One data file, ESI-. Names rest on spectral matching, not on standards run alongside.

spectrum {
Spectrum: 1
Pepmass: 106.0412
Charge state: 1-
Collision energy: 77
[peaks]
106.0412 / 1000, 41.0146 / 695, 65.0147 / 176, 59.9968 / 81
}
Likely formula C5H5N3 ([M-H]-, ion C5H4N3-). RT = 317 s.
Assigned peaks: m/z 65.0147 C3HN2- (C2H3N lost) | m/z 106.0412 C5H4N3- precursor

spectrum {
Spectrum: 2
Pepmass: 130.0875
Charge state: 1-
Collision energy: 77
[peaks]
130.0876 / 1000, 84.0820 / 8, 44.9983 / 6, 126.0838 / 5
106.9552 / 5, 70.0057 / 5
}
Composition C6H12NO2-; not identified further. RT = 320 s.
Assigned peaks: m/z 44.9983 CHO2- (C5H11N lost) | m/z 84.0820 C5H10N- (CH2O2 lost) | m/z 130.0876 C6H12NO2- precursor

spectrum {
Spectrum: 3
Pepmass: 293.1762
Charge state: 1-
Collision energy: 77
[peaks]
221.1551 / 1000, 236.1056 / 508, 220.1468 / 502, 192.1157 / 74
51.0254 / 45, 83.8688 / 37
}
Level 4: C17H25O4-. RT = 322 s.
Assigned peaks: m/z 220.1468 C14H20O2-• | m/z 221.1551 C14H21O2- (C3H4O2 lost) | m/z 236.1056 C13H16O4-•

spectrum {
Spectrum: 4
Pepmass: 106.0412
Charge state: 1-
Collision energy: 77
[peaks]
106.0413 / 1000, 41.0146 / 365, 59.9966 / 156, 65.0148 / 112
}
Likely formula C5H5N3 ([M-H]-, ion C5H4N3-). RT = 322 s.
Assigned peaks: m/z 65.0148 C3HN2- (C2H3N lost) | m/z 106.0413 C5H4N3- precursor

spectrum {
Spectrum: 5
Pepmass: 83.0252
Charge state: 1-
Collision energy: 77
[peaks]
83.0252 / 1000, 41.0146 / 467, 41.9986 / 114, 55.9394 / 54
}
Composition C3H3N2O-; not identified further. RT = 323 s.
Chance of each structure for C3H4N2O [M-H]-: 0.28 1,3-Dihydroimidazol-2-one, O=c1[nH]cc[nH]1 | 0.05 Cyanoacetamide, N#CCC(N)=O | 0.05 4H-1,3-oxazol-5-imine, N=C1CN=CO1 | 0.62 not listed
Assigned peaks: m/z 41.9986 CNO- (C2H3N lost) | m/z 83.0252 C3H3N2O- precursor

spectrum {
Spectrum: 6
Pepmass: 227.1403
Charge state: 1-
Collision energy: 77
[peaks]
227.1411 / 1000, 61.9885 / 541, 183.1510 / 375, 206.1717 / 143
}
Composition C11H19N2O3-; not identified further. RT = 324 s.
Assigned peaks: m/z 183.1510 C10H19N2O- (CO2 lost) | m/z 227.1411 C11H19N2O3- precursor

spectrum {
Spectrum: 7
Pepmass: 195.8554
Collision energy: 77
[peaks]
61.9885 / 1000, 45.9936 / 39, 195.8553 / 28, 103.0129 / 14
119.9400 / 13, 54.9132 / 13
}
No annotation. RT = 326 s

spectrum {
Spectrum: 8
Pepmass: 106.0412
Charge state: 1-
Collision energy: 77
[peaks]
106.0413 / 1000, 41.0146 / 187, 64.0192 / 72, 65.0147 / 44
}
Composition C5H4N3-; not identified further. RT = 328 s.
Assigned peaks: m/z 64.0192 C4H2N- (CH2N2 lost) | m/z 65.0147 C3HN2- (C2H3N lost) | m/z 106.0413 C5H4N3- precursor

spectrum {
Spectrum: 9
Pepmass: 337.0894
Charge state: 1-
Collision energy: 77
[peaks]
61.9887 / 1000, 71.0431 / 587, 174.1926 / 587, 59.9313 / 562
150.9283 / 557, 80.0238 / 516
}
No confident match or formula. RT = 329 s

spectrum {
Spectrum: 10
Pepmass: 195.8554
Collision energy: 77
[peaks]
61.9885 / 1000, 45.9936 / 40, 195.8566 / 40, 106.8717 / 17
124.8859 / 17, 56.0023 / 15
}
No confident match or formula. RT = 330 s

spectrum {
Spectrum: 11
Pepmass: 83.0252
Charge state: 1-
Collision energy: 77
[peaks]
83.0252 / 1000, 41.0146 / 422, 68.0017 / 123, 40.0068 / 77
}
Likely formula C3H4N2O ([M-H]-, ion C3H3N2O-). RT = 331 s.
Chance of each structure for C3H4N2O [M-H]-: 0.43 N-cyanoacetamide, CC(=O)NC#N | 0.57 not listed
Assigned peaks: m/z 68.0017 C2N2O-• | m/z 83.0252 C3H3N2O- precursor

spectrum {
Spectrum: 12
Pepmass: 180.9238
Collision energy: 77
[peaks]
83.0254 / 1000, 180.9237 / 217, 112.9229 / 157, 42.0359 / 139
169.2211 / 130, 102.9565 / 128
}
Unassigned. RT = 331 s

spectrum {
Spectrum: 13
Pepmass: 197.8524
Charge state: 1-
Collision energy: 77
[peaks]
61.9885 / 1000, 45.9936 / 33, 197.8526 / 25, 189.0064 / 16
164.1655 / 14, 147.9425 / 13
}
Not annotated. RT = 333 s

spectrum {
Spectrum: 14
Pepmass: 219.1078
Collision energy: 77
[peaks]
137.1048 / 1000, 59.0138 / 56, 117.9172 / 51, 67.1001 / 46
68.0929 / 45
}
Not annotated. RT = 333 s

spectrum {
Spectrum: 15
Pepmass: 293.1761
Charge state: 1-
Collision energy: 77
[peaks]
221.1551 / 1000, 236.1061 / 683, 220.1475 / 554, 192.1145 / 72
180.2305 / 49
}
Composition C17H25O4-; not identified further. RT = 333 s.
Assigned peaks: m/z 220.1475 C14H20O2-• | m/z 221.1551 C14H21O2- (C3H4O2 lost) | m/z 236.1061 C13H16O4-•

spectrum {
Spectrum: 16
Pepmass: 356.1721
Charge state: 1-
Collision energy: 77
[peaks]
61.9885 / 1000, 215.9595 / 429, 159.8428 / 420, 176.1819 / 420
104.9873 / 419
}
No confident match or formula. RT = 338 s

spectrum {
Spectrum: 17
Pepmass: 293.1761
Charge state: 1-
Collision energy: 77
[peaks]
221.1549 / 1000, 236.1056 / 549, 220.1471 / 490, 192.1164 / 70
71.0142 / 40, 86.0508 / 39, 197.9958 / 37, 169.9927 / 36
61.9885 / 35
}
No confident match or formula. RT = 341 s

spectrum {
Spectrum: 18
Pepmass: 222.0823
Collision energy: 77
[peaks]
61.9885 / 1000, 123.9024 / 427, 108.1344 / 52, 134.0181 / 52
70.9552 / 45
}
No annotation. RT = 341 s

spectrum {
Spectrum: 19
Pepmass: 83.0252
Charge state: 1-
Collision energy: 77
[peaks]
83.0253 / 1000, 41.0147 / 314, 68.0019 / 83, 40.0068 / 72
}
Likely formula C3H4N2O ([M-H]-, ion C3H3N2O-). RT = 342 s.
Chance of each structure for C3H4N2O [M-H]-: 0.43 N-cyanoacetamide, CC(=O)NC#N | 0.57 not listed
Assigned peaks: m/z 68.0019 C2N2O-• | m/z 83.0253 C3H3N2O- precursor

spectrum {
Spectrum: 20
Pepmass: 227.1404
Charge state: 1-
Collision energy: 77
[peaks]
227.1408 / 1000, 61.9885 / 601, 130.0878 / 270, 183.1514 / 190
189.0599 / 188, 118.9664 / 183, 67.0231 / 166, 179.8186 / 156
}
Composition C11H19N2O3-; not identified further. RT = 343 s.
Assigned peaks: m/z 130.0878 C6H12NO2- (C5H7NO lost) | m/z 183.1514 C10H19N2O- (CO2 lost) | m/z 227.1408 C11H19N2O3- precursor

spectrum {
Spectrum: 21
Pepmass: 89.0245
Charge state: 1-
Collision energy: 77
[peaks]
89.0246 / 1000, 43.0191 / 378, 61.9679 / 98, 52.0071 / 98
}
Composition C3H5O3-; not identified further. RT = 343 s.
Assigned peaks: m/z 43.0191 C2H3O- (CH2O2 lost) | m/z 89.0246 C3H5O3- precursor

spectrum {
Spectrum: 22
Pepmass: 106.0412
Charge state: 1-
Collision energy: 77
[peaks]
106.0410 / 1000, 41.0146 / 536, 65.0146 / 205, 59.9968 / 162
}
Likely formula C5H5N3 ([M-H]-, ion C5H4N3-). RT = 346 s.
Assigned peaks: m/z 65.0146 C3HN2- (C2H3N lost) | m/z 106.0410 C5H4N3- precursor

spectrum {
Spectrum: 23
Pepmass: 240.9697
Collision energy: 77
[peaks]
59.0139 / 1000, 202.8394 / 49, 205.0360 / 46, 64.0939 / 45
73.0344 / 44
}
Unassigned. RT = 351 s

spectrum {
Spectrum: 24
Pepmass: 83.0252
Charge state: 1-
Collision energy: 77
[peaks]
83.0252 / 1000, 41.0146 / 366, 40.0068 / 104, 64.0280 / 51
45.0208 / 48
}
Composition C3H3N2O-; not identified further. RT = 353 s.
Chance of each structure for C3H4N2O [M-H]-: 0.28 1,3-Dihydroimidazol-2-one, O=c1[nH]cc[nH]1 | 0.04 4H-1,3-oxazol-5-imine, N=C1CN=CO1 | 0.04 Cyanoacetamide, N#CCC(N)=O | 0.64 not listed

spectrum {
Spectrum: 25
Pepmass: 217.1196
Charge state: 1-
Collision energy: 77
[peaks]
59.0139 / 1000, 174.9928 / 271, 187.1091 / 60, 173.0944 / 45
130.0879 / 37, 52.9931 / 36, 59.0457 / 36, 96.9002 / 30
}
Composition C9H17N2O4-; not identified further. RT = 354 s.
Assigned peaks: m/z 59.0139 C2H3O2- | m/z 187.1091 C8H15N2O3- (CH2O lost)

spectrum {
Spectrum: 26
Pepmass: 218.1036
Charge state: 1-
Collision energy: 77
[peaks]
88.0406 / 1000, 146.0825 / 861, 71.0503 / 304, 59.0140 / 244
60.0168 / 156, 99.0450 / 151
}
Putatively pantothenic acid (C9H17NO5, [M-H]-): CC(C)(CO)C(O)C(=O)NCCC(=O)O. RT = 354 s.
Assigned peaks: m/z 59.0140 C2H3O2- acetate or sugar cross-ring ion | m/z 71.0503 C4H7O- | m/z 88.0406 C3H6NO2- | m/z 99.0450 C5H7O2- | m/z 146.0825 C6H12NO3- (C3H4O2 lost)

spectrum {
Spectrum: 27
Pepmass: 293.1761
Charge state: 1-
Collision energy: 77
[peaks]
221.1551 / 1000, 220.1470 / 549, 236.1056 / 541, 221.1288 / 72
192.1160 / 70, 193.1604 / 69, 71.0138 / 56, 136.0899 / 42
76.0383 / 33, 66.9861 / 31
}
No confident match or formula. RT = 355 s

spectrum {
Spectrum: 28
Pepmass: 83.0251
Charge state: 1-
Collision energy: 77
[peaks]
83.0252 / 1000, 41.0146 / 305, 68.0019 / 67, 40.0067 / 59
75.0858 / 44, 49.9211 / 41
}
Likely formula C3H4N2O ([M-H]-, ion C3H3N2O-). RT = 357 s.
Chance of each structure for C3H4N2O [M-H]-: 0.43 N-cyanoacetamide, CC(=O)NC#N | 0.57 not listed
Assigned peaks: m/z 68.0019 C2N2O-• | m/z 83.0252 C3H3N2O- precursor

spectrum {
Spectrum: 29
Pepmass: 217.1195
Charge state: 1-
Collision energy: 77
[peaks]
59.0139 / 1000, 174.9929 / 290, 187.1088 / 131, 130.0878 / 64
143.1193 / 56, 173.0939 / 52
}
Composition C9H17N2O4-; not identified further. RT = 357 s.
Assigned peaks: m/z 59.0139 C2H3O2- | m/z 130.0878 C6H12NO2- (C3H5NO2 lost) | m/z 143.1193 C7H15N2O- (C2H2O3 lost) | m/z 173.0939 C7H13N2O3- (C2H4O lost) | m/z 187.1088 C8H15N2O3- (CH2O lost)

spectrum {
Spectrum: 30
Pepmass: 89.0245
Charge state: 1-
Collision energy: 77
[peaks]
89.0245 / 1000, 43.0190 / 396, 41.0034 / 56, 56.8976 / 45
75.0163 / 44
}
Composition C3H5O3-; not identified further. RT = 358 s.
Assigned peaks: m/z 41.0034 C2HO- (CH4O2 lost) | m/z 43.0190 C2H3O- (CH2O2 lost) | m/z 89.0245 C3H5O3- precursor

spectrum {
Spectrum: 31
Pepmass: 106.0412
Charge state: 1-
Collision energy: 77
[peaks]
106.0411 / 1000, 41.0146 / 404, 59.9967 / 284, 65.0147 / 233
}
Likely formula C5H5N3 ([M-H]-, ion C5H4N3-). RT = 358 s.
Assigned peaks: m/z 65.0147 C3HN2- (C2H3N lost) | m/z 106.0411 C5H4N3- precursor

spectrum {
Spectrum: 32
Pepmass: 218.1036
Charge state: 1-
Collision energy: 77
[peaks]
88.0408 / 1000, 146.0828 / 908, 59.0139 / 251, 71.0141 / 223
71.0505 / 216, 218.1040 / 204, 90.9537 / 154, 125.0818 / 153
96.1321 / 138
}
[M-H]-, C9H17NO5, CC(C)(CO)C(O)C(=O)NCCC(=O)O, pantothenic acid [level 2]. RT = 358 s.
Assigned peaks: m/z 59.0139 C2H3O2- acetate or sugar cross-ring ion | m/z 71.0141 C3H3O2- | m/z 71.0505 C4H7O- | m/z 88.0408 C3H6NO2- | m/z 146.0828 C6H12NO3- (C3H4O2 lost) | m/z 218.1040 C9H16NO5- precursor

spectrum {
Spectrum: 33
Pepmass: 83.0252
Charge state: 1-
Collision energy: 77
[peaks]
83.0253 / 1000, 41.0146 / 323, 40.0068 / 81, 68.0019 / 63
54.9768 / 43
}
Likely formula C3H4N2O ([M-H]-, ion C3H3N2O-). RT = 361 s.
Chance of each structure for C3H4N2O [M-H]-: 0.43 N-cyanoacetamide, CC(=O)NC#N | 0.57 not listed
Assigned peaks: m/z 68.0019 C2N2O-• | m/z 83.0253 C3H3N2O- precursor

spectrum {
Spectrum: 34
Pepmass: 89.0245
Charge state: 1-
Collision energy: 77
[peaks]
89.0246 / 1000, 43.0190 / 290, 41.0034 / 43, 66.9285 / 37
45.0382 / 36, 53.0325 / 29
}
Composition C3H5O3-; not identified further. RT = 361 s.
Assigned peaks: m/z 41.0034 C2HO- (CH4O2 lost) | m/z 43.0190 C2H3O- (CH2O2 lost) | m/z 89.0246 C3H5O3- precursor

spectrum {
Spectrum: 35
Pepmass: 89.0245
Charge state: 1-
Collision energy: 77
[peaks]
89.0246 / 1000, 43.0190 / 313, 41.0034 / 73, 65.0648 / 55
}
Composition C3H5O3-; not identified further. RT = 365 s.
Assigned peaks: m/z 41.0034 C2HO- (CH4O2 lost) | m/z 43.0190 C2H3O- (CH2O2 lost) | m/z 89.0246 C3H5O3- precursor

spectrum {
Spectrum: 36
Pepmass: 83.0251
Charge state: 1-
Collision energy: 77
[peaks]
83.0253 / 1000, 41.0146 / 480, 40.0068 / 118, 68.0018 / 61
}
Likely formula C3H4N2O ([M-H]-, ion C3H3N2O-). RT = 365 s.
Chance of each structure for C3H4N2O [M-H]-: 0.43 N-cyanoacetamide, CC(=O)NC#N | 0.57 not listed
Assigned peaks: m/z 68.0018 C2N2O-• | m/z 83.0253 C3H3N2O- precursor

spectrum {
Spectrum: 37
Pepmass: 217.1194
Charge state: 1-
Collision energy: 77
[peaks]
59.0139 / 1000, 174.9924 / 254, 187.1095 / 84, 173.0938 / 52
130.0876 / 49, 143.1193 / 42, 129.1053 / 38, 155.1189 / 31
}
Composition C9H17N2O4-; not identified further. RT = 365 s.
Assigned peaks: m/z 59.0139 C2H3O2- | m/z 130.0876 C6H12NO2- (C3H5NO2 lost) | m/z 143.1193 C7H15N2O- (C2H2O3 lost) | m/z 173.0938 C7H13N2O3- (C2H4O lost) | m/z 187.1095 C8H15N2O3- (CH2O lost)

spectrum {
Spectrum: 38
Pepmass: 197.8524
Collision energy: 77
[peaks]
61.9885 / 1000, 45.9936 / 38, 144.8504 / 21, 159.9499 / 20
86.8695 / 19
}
Not annotated. RT = 367 s

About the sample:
Sample origin: Escherichia coli
MS platform: Thermo Orbitrap Exploris 240
Dose: 4x MIC
Time: 0 h
Material: bacterial cell pellet
Strain: clinical isolate
Data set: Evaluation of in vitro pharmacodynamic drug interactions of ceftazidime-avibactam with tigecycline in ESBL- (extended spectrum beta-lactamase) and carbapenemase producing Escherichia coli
